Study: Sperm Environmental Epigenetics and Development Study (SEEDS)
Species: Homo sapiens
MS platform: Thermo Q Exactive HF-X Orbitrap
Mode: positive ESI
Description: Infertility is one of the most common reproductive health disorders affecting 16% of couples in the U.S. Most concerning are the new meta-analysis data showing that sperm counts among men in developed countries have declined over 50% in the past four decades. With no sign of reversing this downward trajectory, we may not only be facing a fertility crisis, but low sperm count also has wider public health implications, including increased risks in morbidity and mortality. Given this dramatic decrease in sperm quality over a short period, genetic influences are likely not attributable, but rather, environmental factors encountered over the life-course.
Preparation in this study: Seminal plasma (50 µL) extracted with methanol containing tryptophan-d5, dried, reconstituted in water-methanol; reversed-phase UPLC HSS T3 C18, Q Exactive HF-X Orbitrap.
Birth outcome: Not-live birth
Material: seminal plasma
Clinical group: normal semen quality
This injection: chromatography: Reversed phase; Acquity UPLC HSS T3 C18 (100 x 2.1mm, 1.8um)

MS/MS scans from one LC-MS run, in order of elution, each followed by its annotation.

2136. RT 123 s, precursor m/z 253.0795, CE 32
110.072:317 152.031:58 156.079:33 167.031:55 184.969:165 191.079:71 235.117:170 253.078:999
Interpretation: The ion is C9H14N2NaO5+. This ion alone may not settle the call. Estimated probability 0.98.
Peaks: 253.078 C9H14N2NaO5+ (precursor); 191.079 C8H12N2NaO2+; 167.031 C6H8NaO4+; 152.031 C5H7NNaO3+

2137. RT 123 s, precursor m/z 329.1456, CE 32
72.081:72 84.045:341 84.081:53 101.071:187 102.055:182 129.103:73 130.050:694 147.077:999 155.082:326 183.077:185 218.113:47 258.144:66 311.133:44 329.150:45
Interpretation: The ion is C13H21N4O6+. Likely class: Polypeptides. Estimated probability 1.00.
Ranked candidates: 0.08 CC(NC(=O)C1CCC(=O)N1)C(=O)NC(CCC(N)=O)C(=O)O as [M+H]+ (in silico); 0.07 Glu-Ala-Gln, CC(NC(=O)C(N)CCC(=O)O)C(=O)NC(CCC(N)=O)C(=O)O as [M+H-H2O]+; 0.85 none of these
Peaks: 218.113 C8H16N3O4+; 183.077 C8H11N2O3+; 155.082 C7H11N2O2+; 147.077 C5H11N2O3+; 130.050 C5H8NO3+; 129.103 C6H13N2O+; 102.055 C4H8NO2+; 101.071 C4H9N2O+; 84.081 C5H10N+; 84.045 C4H6NO+; 72.081 C4H10N+

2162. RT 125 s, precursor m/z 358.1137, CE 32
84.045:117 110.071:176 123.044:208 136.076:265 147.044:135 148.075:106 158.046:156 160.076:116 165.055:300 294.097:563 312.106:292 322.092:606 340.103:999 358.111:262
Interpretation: C15H20NO9+; most likely C15H19NO9 as [M+H]+. No structure assigned. Likely class: Carboxylic acids and derivatives. Estimated probability 0.98.
Ranked candidates for C15H19NO9 [M+H]+: 0.16 O=C(O)C(Cc1ccc(O)cc1)NC(=O)C1OC(O)C(O)C(O)C1O (in silico); 0.84 none of these
Peaks: 358.111 C15H20NO9+ (precursor); 340.103 C15H18NO8+; 322.092 C15H16NO7+; 294.097 C14H16NO6+; 165.055 C9H9O3+; 160.076 C10H10NO+; 158.046 C6H8NO4+; 148.075 C9H10NO+; 147.044 C9H7O2+; 136.076 C8H10NO+; 123.044 C7H7O2+; 84.045 C4H6NO+

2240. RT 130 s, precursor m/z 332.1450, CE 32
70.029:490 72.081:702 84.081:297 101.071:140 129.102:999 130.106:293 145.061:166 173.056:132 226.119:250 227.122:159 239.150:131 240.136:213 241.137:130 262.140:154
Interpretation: C13H22N3O7+; most likely C13H21N3O7 as [M+H]+. No structure assigned. Estimated probability 0.97.
Peaks: 262.140 C10H20N3O5+; 226.119 C10H16N3O3+; 173.056 C6H9N2O4+; 145.061 C5H9N2O3+; 129.102 C6H13N2O+; 101.071 C4H9N2O+; 84.081 C5H10N+; 72.081 C4H10N+; 70.029 C3H4NO+

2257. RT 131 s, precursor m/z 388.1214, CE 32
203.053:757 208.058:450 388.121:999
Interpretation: C14H23NNaO10+; most likely C14H23NO10 as [M+Na]+. No structure assigned. Likely class: Organooxygen compounds. Estimated probability 0.99.
Peaks: 388.121 C14H23NNaO10+ (precursor); 208.058 C8H11NNaO4+; 203.053 C6H12NaO6+

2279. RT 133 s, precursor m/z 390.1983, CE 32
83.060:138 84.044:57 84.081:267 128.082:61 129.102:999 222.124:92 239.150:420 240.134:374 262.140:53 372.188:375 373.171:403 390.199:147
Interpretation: C15H28N5O7+; most likely C15H27N5O7 as [M+H]+. No structure assigned. Likely class: Polypeptides. Estimated probability 1.00.
Ranked candidates for C15H27N5O7 [M+H]+: 0.48 Gln-Lys-Asp, NCCCCC(NC(=O)C(N)CCC(N)=O)C(=O)NC(CC(=O)O)C(=O)O; 0.52 none of these
Peaks: 390.199 C15H28N5O7+ (precursor); 373.171 C15H25N4O7+; 372.188 C15H26N5O6+; 262.140 C10H20N3O5+; 240.134 C11H18N3O3+; 239.150 C11H19N4O2+; 222.124 C11H16N3O2+; 129.102 C6H13N2O+; 128.082 C5H10N3O+; 84.081 C5H10N+; 84.044 C4H6NO+; 83.060 C4H7N2+

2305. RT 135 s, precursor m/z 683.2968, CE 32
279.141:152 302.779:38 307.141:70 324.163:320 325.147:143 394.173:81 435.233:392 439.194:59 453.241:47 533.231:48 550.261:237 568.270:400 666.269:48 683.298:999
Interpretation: C26H44N8NaO12+; most likely C26H44N8O12 as [M+Na]+. No structure assigned. Likely class: Carboxylic acids and derivatives. Estimated probability 0.98.
Peaks: 683.298 C26H44N8NaO12+ (precursor); 666.269 C26H41N7NaO12+; 568.270 C22H39N7NaO9+; 324.163 C9H22N7O6+; 279.141 C8H19N6O5+

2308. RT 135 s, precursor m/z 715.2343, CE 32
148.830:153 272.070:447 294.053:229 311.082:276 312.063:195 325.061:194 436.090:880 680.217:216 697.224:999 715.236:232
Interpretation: Level 4: C32H37F3N2O13 | [M+H]+.
Peaks: 715.236 C32H38F3N2O13+ (precursor); 697.224 C32H36F3N2O12+; 680.217 C32H36F2NO13+; 294.053 C18H7F3N+; 272.070 C18H10NO2+

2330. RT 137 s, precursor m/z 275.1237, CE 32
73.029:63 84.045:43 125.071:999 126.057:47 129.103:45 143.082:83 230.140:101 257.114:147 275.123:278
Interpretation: C11H19N2O6+; most likely C11H18N2O6 as [M+H]+. No structure assigned. Estimated probability 0.96.
Peaks: 275.123 C11H19N2O6+ (precursor); 257.114 C11H17N2O5+; 143.082 C6H11N2O2+; 129.103 C6H13N2O+; 125.071 C6H9N2O+; 84.045 C4H6NO+; 73.029 C3H5O2+

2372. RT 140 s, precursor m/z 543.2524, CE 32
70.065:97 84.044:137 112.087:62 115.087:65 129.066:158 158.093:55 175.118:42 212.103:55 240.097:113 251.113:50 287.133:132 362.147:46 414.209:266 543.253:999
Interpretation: C21H35N8O9+; most likely C21H34N8O9 as [M+H]+. No structure assigned. Likely class: Polypeptides. Estimated probability 0.99.
Ranked candidates for C21H34N8O9 [M+H]+: 0.22 N=C(N)NCCCC(NC(=O)C(CCC(N)=O)NC(=O)C1CCC(=O)N1)C(=O)NC(CCC(=O)O)C(=O)O (in silico); 0.78 none of these
Peaks: 543.253 C21H35N8O9+ (precursor); 414.209 C16H28N7O6+; 362.147 C16H20N5O5+; 287.133 C10H23O9+; 240.097 C8H12N6O3+•; 212.103 C9H14N3O3+; 175.118 C6H15N4O2+; 158.093 C6H12N3O2+; 129.066 C5H9N2O2+; 115.087 C5H11N2O+; 112.087 C5H10N3+; 84.044 C4H6NO+; 70.065 C4H8N+

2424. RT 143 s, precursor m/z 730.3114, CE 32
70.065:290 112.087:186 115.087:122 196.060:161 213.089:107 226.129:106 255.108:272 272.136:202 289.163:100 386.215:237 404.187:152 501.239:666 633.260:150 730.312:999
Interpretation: C27H44N11O13+; most likely C27H43N11O13 as [M+H]+. No structure assigned. Likely class: Peptidomimetics. Estimated probability 0.97.
Ranked candidates for C27H43N11O13 [M+H]+: 0.11 N=C(N)NCCCC(NC(=O)C(CC(=O)O)NC(=O)C(CC(=O)O)NC(=O)C(N)CC(N)=O)C(=O)NC(CC(N)=O)C(=O)N1CCCC1C(=O)O (in silico); 0.89 none of these
Peaks: 730.312 C27H44N11O13+ (precursor); 633.260 C22H37N10O12+; 386.215 C15H28N7O5+; 272.136 C10H18N5O4+; 213.089 C10H9N6+; 196.060 C9H10NO4+; 115.087 C5H11N2O+; 112.087 C5H10N3+; 70.065 C4H8N+

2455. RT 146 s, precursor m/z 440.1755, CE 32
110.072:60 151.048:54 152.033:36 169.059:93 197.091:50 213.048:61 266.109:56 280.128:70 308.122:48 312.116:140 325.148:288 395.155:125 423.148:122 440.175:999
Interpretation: C16H27N5NaO8+; most likely C16H27N5O8 as [M+Na]+. No structure assigned. Estimated probability 0.98.
Peaks: 440.175 C16H27N5NaO8+ (precursor); 423.148 C16H24N4NaO8+; 395.155 C15H24N4NaO7+; 325.148 C12H22N4NaO5+; 308.122 C12H19N3NaO5+; 266.109 C7H16N5O6+; 213.048 C6H10N2NaO5+; 197.091 C7H14N2NaO3+; 169.059 C5H10N2NaO3+; 152.033 C5H7NNaO3+; 151.048 C5H8N2NaO2+; 110.072 C5H8N3+

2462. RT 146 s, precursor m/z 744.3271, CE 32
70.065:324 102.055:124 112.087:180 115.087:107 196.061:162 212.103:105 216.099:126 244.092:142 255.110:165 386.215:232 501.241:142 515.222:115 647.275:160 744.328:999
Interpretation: C28H46N11O13+; most likely C28H45N11O13 as [M+H]+. No structure assigned. Estimated probability 0.99.
Ranked candidates for C28H45N11O13 [M+H]+: 0.13 N=C(N)NCCCC(NC(=O)C(CC(=O)O)NC(=O)C(CCC(=O)O)NC(=O)C(N)CC(N)=O)C(=O)NC(CC(N)=O)C(=O)N1CCCC1C(=O)O (in silico); 0.87 none of these
Peaks: 744.328 C28H46N11O13+ (precursor); 647.275 C23H39N10O12+; 386.215 C15H28N7O5+; 244.092 C9H14N3O5+; 212.103 C9H14N3O3+; 115.087 C5H11N2O+; 112.087 C5H10N3+; 102.055 C4H8NO2+; 70.065 C4H8N+

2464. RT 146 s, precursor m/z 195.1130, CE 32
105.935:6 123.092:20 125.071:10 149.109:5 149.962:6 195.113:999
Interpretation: The ion is C10H15N2O2+. Estimated probability 0.98.
Ranked candidates for C10H14N2O2 [M+H]+: 0.07 Cc1cc(NC(=O)C(C)O)cc(C)n1 (in silico); 0.03 Cc1cc(C)nc(NC(=O)C(C)O)c1 (in silico); 0.90 none of these
Peaks: 195.113 C10H15N2O2+ (precursor); 125.071 C6H9N2O+; 123.092 C7H11N2+

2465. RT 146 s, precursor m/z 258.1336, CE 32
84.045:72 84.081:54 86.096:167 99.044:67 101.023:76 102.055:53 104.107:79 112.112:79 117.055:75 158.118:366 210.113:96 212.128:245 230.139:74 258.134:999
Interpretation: The ion is C12H20NO5+. Estimated probability 0.96.
Peaks: 258.134 C12H20NO5+ (precursor); 230.139 C11H20NO4+; 212.128 C11H18NO3+; 210.113 C11H16NO3+; 158.118 C8H16NO2+; 117.055 C5H9O3+; 112.112 C7H14N+; 104.107 C5H14NO+; 102.055 C4H8NO2+; 101.023 C4H5O3+; 99.044 C5H7O2+; 86.096 C5H12N+; 84.081 C5H10N+; 84.045 C4H6NO+

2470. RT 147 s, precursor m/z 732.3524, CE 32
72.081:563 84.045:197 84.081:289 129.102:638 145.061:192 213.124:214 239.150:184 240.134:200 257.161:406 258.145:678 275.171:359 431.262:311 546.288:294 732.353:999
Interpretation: C29H50N9O13+; most likely C29H49N9O13 as [M+H]+. No structure assigned. Estimated probability 0.96.
Peaks: 732.353 C29H50N9O13+ (precursor); 275.171 C11H23N4O4+; 258.145 C11H20N3O4+; 257.161 C11H21N4O3+; 240.134 C11H18N3O3+; 213.124 C10H17N2O3+; 145.061 C5H9N2O3+; 129.102 C6H13N2O+; 84.081 C5H10N+; 84.045 C4H6NO+; 72.081 C4H10N+

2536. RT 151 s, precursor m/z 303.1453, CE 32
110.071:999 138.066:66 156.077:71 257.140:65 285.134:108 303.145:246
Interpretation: C15H19N4O3+; most likely C15H18N4O3 as [M+H]+. No structure assigned. Likely class: Carboxylic acids and derivatives. Estimated probability 1.00.
Ranked candidates for C15H18N4O3 [M+H]+: 0.19 Histidinyl-Phenylalanine, NC(Cc1cnc[nH]1)C(=O)NC(Cc1ccccc1)C(=O)O; 0.04 Phe-his, NC(Cc1ccccc1)C(=O)NC(Cc1cnc[nH]1)C(=O)O; 0.77 none of these
Peaks: 303.145 C15H19N4O3+ (precursor); 285.134 C15H17N4O2+; 257.140 C14H17N4O+; 156.077 C6H10N3O2+; 138.066 C6H8N3O+; 110.071 C5H8N3+

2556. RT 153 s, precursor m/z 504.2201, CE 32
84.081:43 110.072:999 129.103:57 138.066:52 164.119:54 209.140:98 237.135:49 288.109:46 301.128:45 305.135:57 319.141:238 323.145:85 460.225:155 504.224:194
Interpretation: C22H30N7O7+; most likely C22H29N7O7 as [M+H]+. No structure assigned. Estimated probability 0.98.
Ranked candidates for C22H29N7O7 [M+H]+: 0.19 NCC(=O)NC(CCC(N)=O)C(=O)NC(Cc1cnc[nH]1)C(=O)NC(Cc1ccc(O)cc1)C(=O)O (in silico); 0.81 none of these
Peaks: 504.224 C22H30N7O7+ (precursor); 319.141 C15H19N4O4+; 301.128 C14H21O7+; 237.135 C11H17N4O2+; 209.140 C10H17N4O+; 164.119 C9H14N3+; 138.066 C6H8N3O+; 129.103 C6H13N2O+; 110.072 C5H8N3+; 84.081 C5H10N+

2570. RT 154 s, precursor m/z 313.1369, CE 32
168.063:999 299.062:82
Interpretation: The ion is C12H22N2NaO6+. Estimated probability 0.98.
Peaks: 168.063 C6H11NNaO3+

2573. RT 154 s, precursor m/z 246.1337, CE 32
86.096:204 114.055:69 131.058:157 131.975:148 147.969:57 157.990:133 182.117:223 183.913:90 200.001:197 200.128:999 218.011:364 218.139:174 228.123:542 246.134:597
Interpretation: The ion is C11H20NO5+. Estimated probability 0.97.
Peaks: 246.134 C11H20NO5+ (precursor); 228.123 C11H18NO4+; 218.139 C10H20NO4+; 200.128 C10H18NO3+; 182.117 C10H16NO2+; 114.055 C5H8NO2+; 86.096 C5H12N+
